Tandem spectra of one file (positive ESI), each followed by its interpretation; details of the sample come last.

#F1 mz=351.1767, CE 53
(55.0545, 3)
(56.0497, 6) C3H6N+
(67.0544, 9) C5H7+
(68.0497, 4)
(70.0653, 19) C4H8N+
(72.0808, 3)
(80.0496, 4)
(81.0336, 5) C5H5O+
(82.0652, 5) C5H8N+
(84.0809, 100) C5H10N+
(85.0843, 5)
(91.0544, 4) C7H7+
(92.0419, 3)
(94.0653, 4)
(96.0442, 3)
(100.1121, 12) C6H14N+
(106.0652, 3)
(110.0601, 4) C6H8NO+
(128.0709, 5) C6H10NO2+
(130.0866, 28) C6H12NO2+
(133.0762, 9) C8H9N2+
(161.0711, 9) C9H9N2O+
(162.0793, 9)
(182.1546, 4)
(205.0973, 3)
(210.1490, 5) C12H20NO2+
(223.1068, 5)
(243.1130, 10)
(287.7193, 5)
(297.1452, 5) C14H21N2O5+
(305.1876, 5)
(307.2009, 3)
(333.1653, 7) C14H25N2O7+
(342.2448, 7)
(342.7482, 4)
(351.1795, 32) C14H27N2O8+ (precursor)
Likely formula C14H26N2O8 ([M+H]+, ion C14H27N2O8+). Estimated probability 0.90. It comes off at 1172 s.

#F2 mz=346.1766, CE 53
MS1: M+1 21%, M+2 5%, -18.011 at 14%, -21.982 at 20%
(56.0498, 5) C3H6N+
(65.0388, 4) C5H5+
(67.0545, 6) C5H7+
(70.0654, 6) C4H8N+
(84.0809, 100) C5H10N+
(85.0842, 6)
(92.0498, 2)
(110.0602, 5) C6H8NO+
(130.0658, 4) C9H8N+
(130.0865, 29) C6H12NO2+
(135.0918, 2)
(157.0763, 4)
(169.0773, 2)
(171.0921, 7) C11H11N2+
(189.1025, 2)
(199.0872, 50) C12H11N2O+
(200.0907, 7)
(216.1060, 6)
(217.1017, 7) C17H13+
(225.1239, 3)
(255.1710, 5)
(301.1985, 4)
Tentative composition C18H24N3O4+. This ion alone may not settle the call. Estimated probability 0.84. It comes off at 1168 s.

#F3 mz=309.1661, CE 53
(56.0498, 5)
(67.0545, 7)
(69.0336, 2)
(70.0653, 6)
(80.0494, 3) C5H6N+
(81.0336, 7) C5H5O+
(82.0653, 8) C5H8N+
(84.0809, 100) C5H10N+
(85.0285, 2) C4H5O2+
(85.0842, 6)
(94.0654, 2)
(96.0445, 5) C5H6NO+
(110.0603, 7) C6H8NO+
(128.0709, 33) C6H10NO2+
(130.0865, 26) C6H12NO2+
(147.1132, 3) C6H15N2O2+
(162.0918, 2)
(179.1178, 3)
(180.1022, 6) C10H14NO2+
(219.1131, 3)
(225.1238, 32) C11H17N2O3+
(226.1272, 5)
(255.1333, 3)
(263.1755, 2)
(273.1450, 24) C12H21N2O5+
(274.1491, 4)
(291.1555, 18) C12H23N2O6+
(292.1613, 3)
(309.1677, 40) C12H25N2O7+ (precursor)
C12H24N2O7, [M+H]+: fructosyl-lysine or an isomer (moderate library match). NC(CCCCNCC(=O)C(O)C(O)C(O)CO)C(=O)O. It comes off at 1171 s.

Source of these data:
Organism listed for the study: Mus musculus
Instrument: Thermo Q Exactive Orbitrap
Sample: chromatography: HILIC; Merck SeQuant ZIC-pHILIC (150 x 2.1mm,5um); material: Feces
Study: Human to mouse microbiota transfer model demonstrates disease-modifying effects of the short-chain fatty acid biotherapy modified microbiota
